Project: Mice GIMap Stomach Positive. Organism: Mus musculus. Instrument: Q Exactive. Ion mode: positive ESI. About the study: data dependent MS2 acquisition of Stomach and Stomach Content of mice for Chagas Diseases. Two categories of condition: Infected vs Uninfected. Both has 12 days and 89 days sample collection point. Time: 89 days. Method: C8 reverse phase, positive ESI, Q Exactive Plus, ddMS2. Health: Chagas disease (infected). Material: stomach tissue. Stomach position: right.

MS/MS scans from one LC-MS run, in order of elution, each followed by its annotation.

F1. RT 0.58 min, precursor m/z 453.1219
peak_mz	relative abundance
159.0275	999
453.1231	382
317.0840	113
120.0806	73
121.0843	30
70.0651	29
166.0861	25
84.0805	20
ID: C16H22N4NaO10+; most likely C16H22N4O10 as [M+Na]+. No structure assigned. Likely class: Purine nucleosides.
Annotated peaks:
- 120.0806 = C8H10N+
- 159.0275 = C5H4N4NaO+
- 453.1231 = C16H22N4NaO10+ (precursor)

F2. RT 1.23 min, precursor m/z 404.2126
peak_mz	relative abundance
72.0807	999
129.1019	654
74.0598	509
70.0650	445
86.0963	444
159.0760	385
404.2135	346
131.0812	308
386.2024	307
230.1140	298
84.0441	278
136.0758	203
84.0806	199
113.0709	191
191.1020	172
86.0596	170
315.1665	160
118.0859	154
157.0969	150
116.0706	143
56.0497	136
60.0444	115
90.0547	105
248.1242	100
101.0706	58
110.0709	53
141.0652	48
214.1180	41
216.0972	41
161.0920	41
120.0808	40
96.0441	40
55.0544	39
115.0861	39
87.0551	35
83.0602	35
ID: C16H30N5O7+; most likely C16H29N5O7 as [M+H]+. No structure assigned.
Candidates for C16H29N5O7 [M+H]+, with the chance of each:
- CC(NC(=O)C(NC(=O)CNC(=O)C(NC(=O)CN)C(C)C)C(C)O)C(=O)O (in silico), p=0.16
- something else, p=0.84
Annotated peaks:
- 56.0497 = C3H6N+
- 60.0444 = C2H6NO+
- 70.0650 = C4H8N+
- 72.0807 = C4H10N+
- 74.0598 = C3H8NO+
- 84.0441 = C4H6NO+
- 84.0806 = C5H10N+
- 86.0596 = C4H8NO+
- 86.0963 = C5H12N+
- 90.0547 = C3H8NO2+
- 101.0706 = C4H9N2O+
- 110.0709 = C5H8N3+
- 113.0709 = C5H9N2O+
- 116.0706 = C5H10NO2+
- 118.0859 = C5H12NO2+
- 120.0808 = C8H10N+
- 129.1019 = C6H13N2O+
- 131.0812 = C5H11N2O2+
- 136.0758 = C8H10NO+
- 141.0652 = C6H9N2O2+
- 157.0969 = C7H13N2O2+
- 159.0760 = C6H11N2O3+
- 161.0920 = C6H13N2O3+
- 191.1020 = C7H15N2O4+
- 214.1180 = C9H16N3O3+
- 216.0972 = C8H14N3O4+
- 230.1140 = C9H16N3O4+
- 248.1242 = C9H18N3O5+
- 315.1665 = C13H23N4O5+
- 386.2024 = C16H28N5O6+
- 404.2135 = C16H30N5O7+ (precursor)

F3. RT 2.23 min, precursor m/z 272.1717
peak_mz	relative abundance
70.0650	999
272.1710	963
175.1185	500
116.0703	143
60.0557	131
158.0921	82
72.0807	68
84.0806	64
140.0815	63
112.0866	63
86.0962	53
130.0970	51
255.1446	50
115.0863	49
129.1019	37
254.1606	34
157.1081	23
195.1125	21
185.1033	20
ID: C11H22N5O3+; most likely C11H21N5O3 as [M+H]+. No structure assigned. Likely class: Carboxylic acids and derivatives.
Candidates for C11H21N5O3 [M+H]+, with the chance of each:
- NC(N)=NCCCC(N)C(=O)N1CCCC1C(=O)O, p=0.22
- Prolylarginine, N=C(N)NCCCC(NC(=O)C1CCCN1)C(=O)O, p=0.07
- something else, p=0.71
Annotated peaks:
- 70.0650 = C4H8N+
- 72.0807 = C4H10N+
- 84.0806 = C5H10N+
- 86.0962 = C5H12N+
- 112.0866 = C5H10N3+
- 115.0863 = C5H11N2O+
- 116.0703 = C5H10NO2+
- 130.0970 = C5H12N3O+
- 140.0815 = C6H10N3O+
- 158.0921 = C6H12N3O2+
- 175.1185 = C6H15N4O2+
- 255.1446 = C11H19N4O3+
- 272.1710 = C11H22N5O3+ (precursor)

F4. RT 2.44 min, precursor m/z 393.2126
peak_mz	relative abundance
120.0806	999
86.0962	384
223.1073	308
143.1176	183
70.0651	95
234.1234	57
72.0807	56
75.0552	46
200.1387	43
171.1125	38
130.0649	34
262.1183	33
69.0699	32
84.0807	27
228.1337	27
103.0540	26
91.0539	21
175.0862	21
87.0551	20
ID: C19H29N4O5+; most likely C19H28N4O5 as [M+H]+. No structure assigned. Likely class: Polypeptides.
Annotated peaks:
- 70.0651 = C4H8N+
- 72.0807 = C4H10N+
- 75.0552 = C2H7N2O+
- 86.0962 = C5H12N+
- 120.0806 = C8H10N+
- 143.1176 = C7H15N2O+
- 200.1387 = C9H18N3O2+
- 223.1073 = C11H15N2O3+
- 234.1234 = C12H16N3O2+

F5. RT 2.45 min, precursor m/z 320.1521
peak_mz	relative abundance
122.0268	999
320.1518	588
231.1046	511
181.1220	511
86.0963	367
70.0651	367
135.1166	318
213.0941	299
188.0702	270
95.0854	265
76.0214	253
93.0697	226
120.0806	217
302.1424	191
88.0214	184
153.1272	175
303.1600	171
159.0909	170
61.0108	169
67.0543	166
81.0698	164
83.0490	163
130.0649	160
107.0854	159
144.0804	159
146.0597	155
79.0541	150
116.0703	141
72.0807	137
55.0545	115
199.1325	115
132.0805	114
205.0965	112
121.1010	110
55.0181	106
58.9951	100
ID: C14H26NO5S+; most likely C14H25NO5S as [M+H]+. No structure assigned. Likely class: Carboxylic acids and derivatives.
Candidates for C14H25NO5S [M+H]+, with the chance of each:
- NC(CSC(CC=O)CCCCCCCC(=O)O)C(=O)O (in silico), p=0.08
- NC(CSCCC(=O)CCCCCCCC(=O)O)C(=O)O (in silico), p=0.05
- something else, p=0.87
Annotated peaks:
- 55.0181 = C3H3O+
- 55.0545 = C4H7+
- 58.9951 = C2H3S+
- 61.0108 = C2H5S+
- 67.0543 = C5H7+
- 70.0651 = C4H8N+
- 72.0807 = C4H10N+
- 76.0214 = C2H6NS+
- 79.0541 = C6H7+
- 81.0698 = C6H9+
- 83.0490 = C5H7O+
- 86.0963 = C5H12N+
- 88.0214 = C3H6NS+
- 93.0697 = C7H9+
- 95.0854 = C7H11+
- 107.0854 = C8H11+
- 116.0703 = C5H10NO2+
- 120.0806 = C8H10N+
- 121.1010 = C9H13+
- 122.0268 = C3H8NO2S+
- 130.0649 = C9H8N+
- 132.0805 = C9H10N+
- 135.1166 = C10H15+
- 144.0804 = C10H10N+
- 146.0597 = C9H8NO+
- 153.1272 = C10H17O+
- 181.1220 = C11H17O2+
- 188.0702 = C11H10NO2+
- 199.1325 = C11H19O3+
- 213.0941 = C11H17O2S+
- 231.1046 = C11H19O3S+
- 302.1424 = C14H24NO4S+
- 320.1518 = C14H26NO5S+ (precursor)

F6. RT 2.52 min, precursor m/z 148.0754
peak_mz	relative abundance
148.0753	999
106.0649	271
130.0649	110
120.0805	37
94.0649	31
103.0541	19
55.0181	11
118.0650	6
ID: C9H10NO+; most likely C9H9NO as [M+H]+. No structure assigned.
Candidates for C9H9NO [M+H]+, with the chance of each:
- O=C1CCc2ccccc2N1, p=0.49
- something else, p=0.51
Annotated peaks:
- 55.0181 = C3H3O+
- 94.0649 = C6H8N+
- 103.0541 = C8H7+
- 106.0649 = C7H8N+
- 120.0805 = C8H10N+
- 130.0649 = C9H8N+
- 148.0753 = C9H10NO+ (precursor)

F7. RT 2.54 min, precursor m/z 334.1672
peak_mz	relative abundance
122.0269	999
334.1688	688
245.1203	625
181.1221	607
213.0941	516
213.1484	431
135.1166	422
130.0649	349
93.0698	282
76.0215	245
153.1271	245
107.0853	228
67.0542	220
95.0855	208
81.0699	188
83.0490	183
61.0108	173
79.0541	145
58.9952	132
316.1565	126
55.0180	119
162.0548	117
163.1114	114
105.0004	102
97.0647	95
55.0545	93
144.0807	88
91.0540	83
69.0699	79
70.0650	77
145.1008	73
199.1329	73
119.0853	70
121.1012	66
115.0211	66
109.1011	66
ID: C15H28NO5S+; most likely C15H27NO5S as [M+H]+. No structure assigned. Likely class: Carboxylic acids and derivatives.
Candidates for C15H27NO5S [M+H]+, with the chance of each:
- COC(=O)CCCCCCCC(CC=O)SCC(N)C(=O)O (in silico), p=0.11
- something else, p=0.89
Annotated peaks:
- 55.0180 = C3H3O+
- 55.0545 = C4H7+
- 58.9952 = C2H3S+
- 61.0108 = C2H5S+
- 67.0542 = C5H7+
- 69.0699 = C5H9+
- 70.0650 = C4H8N+
- 76.0215 = C2H6NS+
- 79.0541 = C6H7+
- 81.0699 = C6H9+
- 83.0490 = C5H7O+
- 91.0540 = C7H7+
- 93.0698 = C7H9+
- 95.0855 = C7H11+
- 97.0647 = C6H9O+
- 105.0004 = C3H5O2S+
- 107.0853 = C8H11+
- 109.1011 = C8H13+
- 115.0211 = C5H7OS+
- 119.0853 = C9H11+
- 121.1012 = C9H13+
- 122.0269 = C3H8NO2S+
- 130.0649 = C9H8N+
- 135.1166 = C10H15+
- 144.0807 = C10H10N+
- 145.1008 = C11H13+
- 153.1271 = C10H17O+
- 162.0548 = C9H8NO2+
- 163.1114 = C11H15O+
- 181.1221 = C11H17O2+
- 199.1329 = C11H19O3+
- 213.0941 = C11H17O2S+
- 213.1484 = C12H21O3+
- 245.1203 = C12H21O3S+
- 316.1565 = C15H26NO4S+
- 334.1688 = C15H28NO5S+ (precursor)

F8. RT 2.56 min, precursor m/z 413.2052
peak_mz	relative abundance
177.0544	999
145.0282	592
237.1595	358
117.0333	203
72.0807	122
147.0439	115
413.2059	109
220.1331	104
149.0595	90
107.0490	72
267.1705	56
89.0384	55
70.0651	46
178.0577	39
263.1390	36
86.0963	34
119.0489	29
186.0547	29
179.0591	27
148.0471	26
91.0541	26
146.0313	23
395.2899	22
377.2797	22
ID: C23H29N2O5+; most likely C23H28N2O5 as [M+H]+. No structure assigned. Likely class: Cinnamic acids and derivatives.
Candidates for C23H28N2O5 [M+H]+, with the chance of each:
- COc1cc(C=CC(=O)NCCCCNC(=O)CCc2ccc(O)cc2)ccc1O (in silico), p=0.16
- something else, p=0.84
Annotated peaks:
- 70.0651 = C4H8N+
- 72.0807 = C4H10N+
- 89.0384 = C7H5+
- 107.0490 = C7H7O+
- 117.0333 = C8H5O+
- 145.0282 = C9H5O2+
- 147.0439 = C9H7O2+
- 149.0595 = C9H9O2+
- 177.0544 = C10H9O3+
- 220.1331 = C13H18NO2+
- 237.1595 = C13H21N2O2+
- 267.1705 = C14H23N2O3+
- 413.2059 = C23H29N2O5+ (precursor)

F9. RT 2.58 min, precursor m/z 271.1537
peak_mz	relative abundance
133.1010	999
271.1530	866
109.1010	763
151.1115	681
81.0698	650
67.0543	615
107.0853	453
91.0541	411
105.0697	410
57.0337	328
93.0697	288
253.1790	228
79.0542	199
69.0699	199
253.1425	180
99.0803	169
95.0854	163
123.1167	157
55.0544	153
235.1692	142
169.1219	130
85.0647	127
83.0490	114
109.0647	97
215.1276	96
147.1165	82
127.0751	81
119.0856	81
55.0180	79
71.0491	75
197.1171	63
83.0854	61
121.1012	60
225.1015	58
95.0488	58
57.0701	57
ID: The ion is C14H23O5+.
Annotated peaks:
- 55.0180 = C3H3O+
- 55.0544 = C4H7+
- 57.0337 = C3H5O+
- 57.0701 = C4H9+
- 67.0543 = C5H7+
- 69.0699 = C5H9+
- 71.0491 = C4H7O+
- 79.0542 = C6H7+
- 81.0698 = C6H9+
- 83.0490 = C5H7O+
- 83.0854 = C6H11+
- 85.0647 = C5H9O+
- 91.0541 = C7H7+
- 93.0697 = C7H9+
- 95.0488 = C6H7O+
- 95.0854 = C7H11+
- 99.0803 = C6H11O+
- 105.0697 = C8H9+
- 107.0853 = C8H11+
- 109.0647 = C7H9O+
- 109.1010 = C8H13+
- 119.0856 = C9H11+
- 121.1012 = C9H13+
- 123.1167 = C9H15+
- 127.0751 = C7H11O2+
- 133.1010 = C10H13+
- 147.1165 = C11H15+
- 151.1115 = C10H15O+
- 169.1219 = C10H17O2+
- 197.1171 = C11H17O3+
- 215.1276 = C11H19O4+
- 253.1425 = C14H21O4+
- 271.1530 = C14H23O5+ (precursor)

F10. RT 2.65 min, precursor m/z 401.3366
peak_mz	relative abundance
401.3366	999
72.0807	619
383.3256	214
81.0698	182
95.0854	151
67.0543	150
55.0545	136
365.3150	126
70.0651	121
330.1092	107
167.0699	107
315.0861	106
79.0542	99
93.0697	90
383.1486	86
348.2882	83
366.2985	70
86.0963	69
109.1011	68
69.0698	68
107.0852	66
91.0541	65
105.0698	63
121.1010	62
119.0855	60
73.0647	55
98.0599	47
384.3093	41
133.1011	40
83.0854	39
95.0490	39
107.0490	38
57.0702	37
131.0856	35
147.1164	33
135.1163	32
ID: C22H45N2O4+; most likely C22H44N2O4 as [M+H]+. No structure assigned.
Annotated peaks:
- 55.0545 = C4H7+
- 57.0702 = C4H9+
- 67.0543 = C5H7+
- 69.0698 = C5H9+
- 70.0651 = C4H8N+
- 72.0807 = C4H10N+
- 73.0647 = C4H9O+
- 79.0542 = C6H7+
- 81.0698 = C6H9+
- 83.0854 = C6H11+
- 86.0963 = C5H12N+
- 91.0541 = C7H7+
- 93.0697 = C7H9+
- 95.0490 = C6H7O+
- 95.0854 = C7H11+
- 98.0599 = C5H8NO+
- 105.0698 = C8H9+
- 107.0490 = C7H7O+
- 107.0852 = C8H11+
- 109.1011 = C8H13+
- 119.0855 = C9H11+
- 121.1010 = C9H13+
- 131.0856 = C10H11+
- 133.1011 = C10H13+
- 135.1163 = C10H15+
- 147.1164 = C11H15+
- 167.0699 = C9H11O3+
- 348.2882 = C22H38NO2+
- 365.3150 = C22H41N2O2+
- 366.2985 = C22H40NO3+
- 383.3256 = C22H43N2O3+
- 384.3093 = C22H42NO4+
- 401.3366 = C22H45N2O4+ (precursor)

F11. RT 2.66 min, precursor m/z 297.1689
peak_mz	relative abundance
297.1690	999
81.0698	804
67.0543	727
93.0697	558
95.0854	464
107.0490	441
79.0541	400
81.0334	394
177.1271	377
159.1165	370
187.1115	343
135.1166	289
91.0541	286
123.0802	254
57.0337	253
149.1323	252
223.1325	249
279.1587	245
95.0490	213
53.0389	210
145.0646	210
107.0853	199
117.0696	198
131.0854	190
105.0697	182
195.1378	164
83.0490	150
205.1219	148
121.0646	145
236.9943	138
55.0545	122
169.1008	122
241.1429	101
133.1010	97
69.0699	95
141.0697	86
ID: The ion is C16H25O5+.
Annotated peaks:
- 53.0389 = C4H5+
- 55.0545 = C4H7+
- 57.0337 = C3H5O+
- 67.0543 = C5H7+
- 69.0699 = C5H9+
- 79.0541 = C6H7+
- 81.0334 = C5H5O+
- 81.0698 = C6H9+
- 83.0490 = C5H7O+
- 91.0541 = C7H7+
- 93.0697 = C7H9+
- 95.0490 = C6H7O+
- 95.0854 = C7H11+
- 105.0697 = C8H9+
- 107.0490 = C7H7O+
- 107.0853 = C8H11+
- 117.0696 = C9H9+
- 121.0646 = C8H9O+
- 123.0802 = C8H11O+
- 131.0854 = C10H11+
- 133.1010 = C10H13+
- 135.1166 = C10H15+
- 141.0697 = C11H9+
- 145.0646 = C10H9O+
- 149.1323 = C11H17+
- 159.1165 = C12H15+
- 169.1008 = C13H13+
- 177.1271 = C12H17O+
- 187.1115 = C13H15O+
- 195.1378 = C12H19O2+
- 205.1219 = C13H17O2+
- 223.1325 = C13H19O3+
- 241.1429 = C13H21O4+
- 279.1587 = C16H23O4+
- 297.1690 = C16H25O5+ (precursor)

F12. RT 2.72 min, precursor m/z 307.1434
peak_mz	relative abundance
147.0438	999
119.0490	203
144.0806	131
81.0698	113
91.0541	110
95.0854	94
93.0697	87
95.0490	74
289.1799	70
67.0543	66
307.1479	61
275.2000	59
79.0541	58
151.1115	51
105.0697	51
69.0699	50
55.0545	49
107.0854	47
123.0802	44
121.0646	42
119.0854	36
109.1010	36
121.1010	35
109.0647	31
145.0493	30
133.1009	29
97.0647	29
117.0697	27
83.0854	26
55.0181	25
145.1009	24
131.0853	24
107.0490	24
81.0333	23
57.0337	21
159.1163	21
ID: C19H19N2O2+; most likely C19H18N2O2 as [M+H]+. No structure assigned. Likely class: Indoles and derivatives.
Candidates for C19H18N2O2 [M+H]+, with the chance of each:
- O=C(C=Cc1ccc(O)cc1)NCCc1c[nH]c2ccccc12, p=0.51
- O=C(C=Cc1ccc(O)cc1)NCCc1cc2ccccc2[nH]1, p=0.06
- something else, p=0.43
Annotated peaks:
- 55.0545 = C4H7+
- 67.0543 = C5H7+
- 69.0699 = C5H9+
- 79.0541 = C6H7+
- 81.0698 = C6H9+
- 91.0541 = C7H7+
- 93.0697 = C7H9+
- 95.0490 = C6H7O+
- 95.0854 = C7H11+
- 105.0697 = C8H9+
- 107.0854 = C8H11+
- 119.0490 = C8H7O+
- 121.0646 = C8H9O+
- 123.0802 = C8H11O+
- 144.0806 = C10H10N+
- 147.0438 = C9H7O2+

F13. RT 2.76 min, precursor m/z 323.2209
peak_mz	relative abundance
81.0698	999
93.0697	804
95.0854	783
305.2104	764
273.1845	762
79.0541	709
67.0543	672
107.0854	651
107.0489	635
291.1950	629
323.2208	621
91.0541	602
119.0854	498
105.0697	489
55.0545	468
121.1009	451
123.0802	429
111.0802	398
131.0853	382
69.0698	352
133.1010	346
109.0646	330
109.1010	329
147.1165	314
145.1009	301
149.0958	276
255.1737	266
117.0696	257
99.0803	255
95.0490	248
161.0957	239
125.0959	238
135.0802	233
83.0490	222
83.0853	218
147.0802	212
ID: The ion is C19H31O4+.
Annotated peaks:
- 55.0545 = C4H7+
- 67.0543 = C5H7+
- 69.0698 = C5H9+
- 79.0541 = C6H7+
- 81.0698 = C6H9+
- 83.0490 = C5H7O+
- 83.0853 = C6H11+
- 91.0541 = C7H7+
- 93.0697 = C7H9+
- 95.0490 = C6H7O+
- 95.0854 = C7H11+
- 99.0803 = C6H11O+
- 105.0697 = C8H9+
- 107.0489 = C7H7O+
- 107.0854 = C8H11+
- 109.0646 = C7H9O+
- 109.1010 = C8H13+
- 111.0802 = C7H11O+
- 117.0696 = C9H9+
- 119.0854 = C9H11+
- 121.1009 = C9H13+
- 123.0802 = C8H11O+
- 125.0959 = C8H13O+
- 131.0853 = C10H11+
- 133.1010 = C10H13+
- 135.0802 = C9H11O+
- 145.1009 = C11H13+
- 147.0802 = C10H11O+
- 147.1165 = C11H15+
- 149.0958 = C10H13O+
- 161.0957 = C11H13O+
- 255.1737 = C18H23O+
- 273.1845 = C18H25O2+
- 291.1950 = C18H27O3+
- 305.2104 = C19H29O3+
- 323.2208 = C19H31O4+ (precursor)

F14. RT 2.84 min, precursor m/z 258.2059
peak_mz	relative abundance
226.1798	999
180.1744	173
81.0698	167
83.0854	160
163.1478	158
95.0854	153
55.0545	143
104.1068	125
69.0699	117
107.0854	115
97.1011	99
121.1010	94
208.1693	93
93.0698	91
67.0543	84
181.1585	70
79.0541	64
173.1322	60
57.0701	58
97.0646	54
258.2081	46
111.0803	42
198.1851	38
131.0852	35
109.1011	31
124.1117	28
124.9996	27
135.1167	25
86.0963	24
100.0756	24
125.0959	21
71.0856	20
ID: The ion is C14H28NO3+. Likely class: Fatty Acyls.
Annotated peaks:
- 55.0545 = C4H7+
- 57.0701 = C4H9+
- 67.0543 = C5H7+
- 69.0699 = C5H9+
- 79.0541 = C6H7+
- 81.0698 = C6H9+
- 83.0854 = C6H11+
- 93.0698 = C7H9+
- 95.0854 = C7H11+
- 97.0646 = C6H9O+
- 97.1011 = C7H13+
- 104.1068 = C5H14NO+
- 107.0854 = C8H11+
- 111.0803 = C7H11O+
- 121.1010 = C9H13+
- 163.1478 = C12H19+
- 173.1322 = C13H17+
- 180.1744 = C12H22N+
- 181.1585 = C12H21O+
- 208.1693 = C13H22NO+
- 226.1798 = C13H24NO2+
- 258.2081 = C14H28NO3+ (precursor)

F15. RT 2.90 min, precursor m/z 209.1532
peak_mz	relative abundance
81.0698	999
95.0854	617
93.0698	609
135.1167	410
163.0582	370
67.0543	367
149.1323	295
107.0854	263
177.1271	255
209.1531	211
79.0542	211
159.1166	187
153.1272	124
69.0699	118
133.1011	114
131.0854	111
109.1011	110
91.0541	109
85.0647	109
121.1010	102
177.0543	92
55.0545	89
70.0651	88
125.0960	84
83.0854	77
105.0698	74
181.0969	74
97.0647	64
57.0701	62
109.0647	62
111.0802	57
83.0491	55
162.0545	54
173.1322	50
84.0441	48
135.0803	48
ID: The ion is C13H21O2+.
Annotated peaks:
- 55.0545 = C4H7+
- 57.0701 = C4H9+
- 67.0543 = C5H7+
- 69.0699 = C5H9+
- 79.0542 = C6H7+
- 81.0698 = C6H9+
- 83.0491 = C5H7O+
- 83.0854 = C6H11+
- 85.0647 = C5H9O+
- 91.0541 = C7H7+
- 93.0698 = C7H9+
- 95.0854 = C7H11+
- 97.0647 = C6H9O+
- 105.0698 = C8H9+
- 107.0854 = C8H11+
- 109.0647 = C7H9O+
- 109.1011 = C8H13+
- 111.0802 = C7H11O+
- 121.1010 = C9H13+
- 125.0960 = C8H13O+
- 131.0854 = C10H11+
- 133.1011 = C10H13+
- 135.0803 = C9H11O+
- 135.1167 = C10H15+
- 149.1323 = C11H17+
- 153.1272 = C10H17O+
- 159.1166 = C12H15+
- 173.1322 = C13H17+
- 177.1271 = C12H17O+
- 209.1531 = C13H21O2+ (precursor)

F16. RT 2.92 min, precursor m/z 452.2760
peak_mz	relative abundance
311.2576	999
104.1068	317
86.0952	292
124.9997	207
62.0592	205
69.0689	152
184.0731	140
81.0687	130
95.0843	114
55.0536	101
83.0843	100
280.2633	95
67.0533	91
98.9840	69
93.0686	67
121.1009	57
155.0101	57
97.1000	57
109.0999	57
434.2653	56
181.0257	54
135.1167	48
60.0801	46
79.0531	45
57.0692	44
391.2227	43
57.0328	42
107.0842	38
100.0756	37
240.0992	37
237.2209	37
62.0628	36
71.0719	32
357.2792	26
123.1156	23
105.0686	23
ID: The ion is C21H43NO7P+. Likely class: Glycerophospholipids.
Annotated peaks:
- 55.0536 = C4H7+
- 57.0328 = C3H5O+
- 57.0692 = C4H9+
- 60.0801 = C3H10N+
- 62.0592 = C2H8NO+
- 67.0533 = C5H7+
- 69.0689 = C5H9+
- 98.9840 = H4O4P+
- 104.1068 = C5H14NO+
- 121.1009 = C9H13+
- 124.9997 = C2H6O4P+
- 135.1167 = C10H15+
- 155.0101 = C3H8O5P+
- 181.0257 = C5H10O5P+
- 184.0731 = C5H15NO4P+
- 280.2633 = C18H34NO+
- 311.2576 = C19H35O3+
- 391.2227 = C19H36O6P+
- 434.2653 = C21H41NO6P+

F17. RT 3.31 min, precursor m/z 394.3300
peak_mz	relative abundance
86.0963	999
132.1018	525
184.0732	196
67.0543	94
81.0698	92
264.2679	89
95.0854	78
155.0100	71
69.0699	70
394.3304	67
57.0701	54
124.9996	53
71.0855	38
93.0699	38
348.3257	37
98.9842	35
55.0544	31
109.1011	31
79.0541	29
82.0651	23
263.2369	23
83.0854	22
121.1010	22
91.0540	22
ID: Lipid FA 18:2 amide of leucine (C24H43NO3, [M+H]+), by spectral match. Double-bond position and branching are not determined. (N-acyl amide).
Annotated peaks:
- 55.0544 = C4H7+
- 57.0701 = C4H9+
- 67.0543 = C5H7+
- 69.0699 = C5H9+
- 71.0855 = C5H11+
- 79.0541 = C6H7+
- 81.0698 = C6H9+
- 82.0651 = C5H8N+
- 83.0854 = C6H11+
- 86.0963 = C5H12N+
- 91.0540 = C7H7+
- 93.0699 = C7H9+
- 95.0854 = C7H11+
- 109.1011 = C8H13+
- 121.1010 = C9H13+
- 132.1018 = C6H14NO2+
- 263.2369 = C18H31O+
- 264.2679 = C18H34N+
- 348.3257 = C23H42NO+
- 394.3304 = C24H44NO3+ (precursor)

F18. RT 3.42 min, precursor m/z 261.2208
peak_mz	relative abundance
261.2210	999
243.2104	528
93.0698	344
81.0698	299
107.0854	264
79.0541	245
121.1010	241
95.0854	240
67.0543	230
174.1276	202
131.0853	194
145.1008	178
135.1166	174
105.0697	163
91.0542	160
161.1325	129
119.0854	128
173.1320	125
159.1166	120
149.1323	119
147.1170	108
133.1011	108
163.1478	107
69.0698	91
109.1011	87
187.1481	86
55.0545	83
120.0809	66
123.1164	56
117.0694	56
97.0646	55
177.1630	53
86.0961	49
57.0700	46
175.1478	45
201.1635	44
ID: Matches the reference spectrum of FA 18:3: C18H30O2, ion [M+H-H2O]+. The chain is known only by its carbons and double bonds. Class: fatty acid.
Annotated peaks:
- 55.0545 = C4H7+
- 57.0700 = C4H9+
- 67.0543 = C5H7+
- 69.0698 = C5H9+
- 79.0541 = C6H7+
- 81.0698 = C6H9+
- 91.0542 = C7H7+
- 93.0698 = C7H9+
- 95.0854 = C7H11+
- 97.0646 = C6H9O+
- 105.0697 = C8H9+
- 107.0854 = C8H11+
- 109.1011 = C8H13+
- 117.0694 = C9H9+
- 119.0854 = C9H11+
- 121.1010 = C9H13+
- 123.1164 = C9H15+
- 131.0853 = C10H11+
- 133.1011 = C10H13+
- 135.1166 = C10H15+
- 145.1008 = C11H13+
- 147.1170 = C11H15+
- 149.1323 = C11H17+
- 159.1166 = C12H15+
- 161.1325 = C12H17+
- 163.1478 = C12H19+
- 173.1320 = C13H17+
- 175.1478 = C13H19+
- 177.1630 = C13H21+
- 187.1481 = C14H19+
- 201.1635 = C15H21+
- 243.2104 = C18H27+
- 261.2210 = C18H29O+ (precursor)

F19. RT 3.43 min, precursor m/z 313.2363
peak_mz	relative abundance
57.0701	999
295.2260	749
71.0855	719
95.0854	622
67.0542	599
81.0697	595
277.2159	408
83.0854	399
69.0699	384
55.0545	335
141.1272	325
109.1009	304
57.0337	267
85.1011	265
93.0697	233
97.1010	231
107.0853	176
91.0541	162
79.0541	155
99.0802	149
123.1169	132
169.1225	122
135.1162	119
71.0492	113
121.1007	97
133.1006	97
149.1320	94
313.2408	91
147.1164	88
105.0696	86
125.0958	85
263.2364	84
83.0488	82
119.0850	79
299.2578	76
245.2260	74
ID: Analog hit: 16-hydroxypalmitic acid | O=C(O)CCCCCCCCCCCCCCCO | [M+H-H2O]+ | delta +58.0055 | +C2H2O2. That gives C18H33O4+. The formula is firmer than the structure.
Annotated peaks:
- 55.0545 = C4H7+
- 57.0337 = C3H5O+
- 57.0701 = C4H9+
- 67.0542 = C5H7+
- 69.0699 = C5H9+
- 71.0492 = C4H7O+
- 71.0855 = C5H11+
- 79.0541 = C6H7+
- 81.0697 = C6H9+
- 83.0488 = C5H7O+
- 83.0854 = C6H11+
- 85.1011 = C6H13+
- 91.0541 = C7H7+
- 93.0697 = C7H9+
- 95.0854 = C7H11+
- 97.1010 = C7H13+
- 99.0802 = C6H11O+
- 107.0853 = C8H11+
- 109.1009 = C8H13+
- 121.1007 = C9H13+
- 123.1169 = C9H15+
- 125.0958 = C8H13O+
- 135.1162 = C10H15+
- 149.1320 = C11H17+
- 169.1225 = C10H17O2+
- 277.2159 = C18H29O2+
- 295.2260 = C18H31O3+

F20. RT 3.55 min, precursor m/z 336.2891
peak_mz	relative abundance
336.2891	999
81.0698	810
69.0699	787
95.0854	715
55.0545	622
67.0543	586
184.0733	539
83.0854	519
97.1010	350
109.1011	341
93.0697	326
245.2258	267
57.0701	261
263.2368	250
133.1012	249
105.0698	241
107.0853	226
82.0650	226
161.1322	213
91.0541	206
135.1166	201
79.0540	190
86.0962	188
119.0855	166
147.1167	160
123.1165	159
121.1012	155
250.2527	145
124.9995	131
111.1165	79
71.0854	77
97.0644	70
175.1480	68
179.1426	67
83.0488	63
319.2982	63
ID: Level 4: C21H38NO2+.
Annotated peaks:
- 55.0545 = C4H7+
- 57.0701 = C4H9+
- 67.0543 = C5H7+
- 69.0699 = C5H9+
- 71.0854 = C5H11+
- 79.0540 = C6H7+
- 81.0698 = C6H9+
- 82.0650 = C5H8N+
- 83.0488 = C5H7O+
- 83.0854 = C6H11+
- 86.0962 = C5H12N+
- 91.0541 = C7H7+
- 93.0697 = C7H9+
- 95.0854 = C7H11+
- 97.0644 = C6H9O+
- 97.1010 = C7H13+
- 105.0698 = C8H9+
- 107.0853 = C8H11+
- 109.1011 = C8H13+
- 111.1165 = C8H15+
- 119.0855 = C9H11+
- 121.1012 = C9H13+
- 123.1165 = C9H15+
- 133.1012 = C10H13+
- 135.1166 = C10H15+
- 147.1167 = C11H15+
- 161.1322 = C12H17+
- 175.1480 = C13H19+
- 179.1426 = C12H19O+
- 245.2258 = C18H29+
- 250.2527 = C17H32N+
- 263.2368 = C18H31O+
- 336.2891 = C21H38NO2+ (precursor)
